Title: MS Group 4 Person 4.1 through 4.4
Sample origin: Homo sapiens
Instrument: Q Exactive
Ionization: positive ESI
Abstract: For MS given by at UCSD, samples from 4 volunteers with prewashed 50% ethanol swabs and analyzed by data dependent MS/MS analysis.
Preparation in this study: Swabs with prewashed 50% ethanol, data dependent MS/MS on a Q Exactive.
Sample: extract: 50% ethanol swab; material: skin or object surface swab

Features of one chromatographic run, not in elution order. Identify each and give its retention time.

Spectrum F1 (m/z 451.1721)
{81.0709, 16} (C6H9+) / {97.9004, 11} / {123.1170, 100} (C9H15+) / {223.2439, 12} / {321.2420, 17} / {327.0414, 14} /
{402.0627, 15} / {431.2185, 14} / {451.1721, 1000} (C24H28NaO7+ (precursor))
What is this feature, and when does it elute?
The ion is C24H28NaO7+. Another ion of the same compound would help confirm this. Eluted at 267 s.

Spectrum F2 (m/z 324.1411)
{81.0704, 144} (C6H9+) / {95.0867, 40} / {115.0393, 104} (C5H7O3+) / {123.1170, 516} (C9H15+) / {124.1218, 58} / {155.0313, 1000} (C5H8NaO4+) /
{156.0366, 47} / {277.1407, 690} / {278.1438, 118} / {279.1227, 44} / {324.1414, 390} (C14H23NNaO6+ (precursor))
Which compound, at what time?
Likely formula C14H23NO6 ([M+Na]+, ion C14H23NNaO6+). Likely class: Fatty Acyls. Eluted at 297 s.

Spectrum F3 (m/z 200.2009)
{83.0861, 34} (C6H11+) / {88.0763, 103} (C4H10NO+) / {97.1025, 21} / {100.0770, 29} (C5H10NO+) / {102.0916, 74} (C5H12NO+ (loss of C7H14)) / {114.0564, 19} /
{116.1084, 21} / {128.9510, 57} / {135.9469, 20} / {146.9613, 53} / {153.9580, 17} / {155.9758, 9} /
{158.9640, 29} / {200.2007, 1000} (C12H26NO+ (precursor))
Identity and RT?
Likely formula C12H25NO ([M+H]+, ion C12H26NO+). Eluted at 306 s.
Ranked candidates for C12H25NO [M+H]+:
  N,N-Dimethyldecanamide, CCCCCCCCCC(=O)N(C)C: 0.30
  Dodecanamide, CCCCCCCCCCCC(N)=O: 0.10
  none of these: 0.60

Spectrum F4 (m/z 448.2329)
{81.0341, 38} / {129.0547, 35} / {133.0648, 1000} (C9H9O+) / {134.0681, 110} / {151.0753, 45} (C9H11O2+) / {279.1223, 73} /
{297.1328, 300} / {298.1364, 65}
Annotation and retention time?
Likely formula C24H30O7 ([M+NH4]+, ion C24H34NO7+). Likely class: Benzene and substituted derivatives. Eluted at 278 s.

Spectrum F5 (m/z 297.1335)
{109.1022, 32} / {133.0648, 1000} (C9H9O+) / {134.0681, 126} / {250.9420, 93}
Identity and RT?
Likely formula C15H20O6 ([M+H]+, ion C15H21O6+). Eluted at 273 s.

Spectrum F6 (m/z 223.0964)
{93.0703, 32} / {113.9640, 68} / {131.9745, 36} / {141.9586, 50} / {149.0233, 1000} (C8H5O3+ (loss of C4H10O)) / {150.0267, 100} /
{155.9746, 91} / {156.9834, 37} / {159.9689, 71} / {165.0544, 47} (C9H9O3+ (loss of C3H6O)) / {177.0545, 256} (C10H9O3+ (loss of C2H6O)) / {177.9565, 57} /
{178.0580, 35} / {200.9723, 80}
What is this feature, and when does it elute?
Diethyl phthalate, CCOC(=O)c1ccccc1C(=O)OCC; C12H14O4, [M+H]+. No standard was run. Likely class: Benzene and substituted derivatives. Eluted at 266 s.
Ranked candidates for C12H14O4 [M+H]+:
  Diethyl phthalate, CCOC(=O)c1ccccc1C(=O)OCC: 0.90
  none of these: 0.10

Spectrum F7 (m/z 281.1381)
{81.0347, 63} (C5H5O+) / {83.0497, 90} (C5H7O+) / {85.0289, 101} (C4H5O2+) / {91.0402, 65} (C3H7O3+) / {107.0859, 493} (C8H11+) / {108.0901, 50} /
{111.0443, 105} (C6H7O2+) / {119.0858, 91} (C9H11+) / {129.0562, 91} / {135.0805, 1000} (C9H11O+) / {136.0839, 134} / {147.0651, 99} (C6H11O4+)
What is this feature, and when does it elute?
The ion is C15H21O5+. Eluted at 292 s.
Ranked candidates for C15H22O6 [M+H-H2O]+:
  Cc1ccc(C2OC(CO)C(O)C(C(O)CO)O2)cc1C: 0.09
  Cc1ccc(C2OCC(O)C(C(O)C(O)CO)O2)c(C)c1: 0.05
  none of these: 0.86

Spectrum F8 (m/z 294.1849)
{91.0547, 523} (C7H7+) / {92.0580, 40} / {105.0702, 365} (C8H9+) / {117.0701, 382} (C9H9+) / {118.0735, 44} / {155.0854, 107} (C12H11+) /
{178.0776, 39} / {191.0854, 184} (C15H11+) / {192.0891, 36} / {205.1011, 73} (C16H13+ (loss of C4H11NO)) / {218.1088, 84} / {233.1323, 1000} (C18H17+ (loss of C2H7NO)) /
{234.1357, 230} / {294.1849, 369} (C20H24NO+ (precursor))
Identity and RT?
The ion is C20H24NO+. Likely class: Dibenzocycloheptenes. Eluted at 234 s.
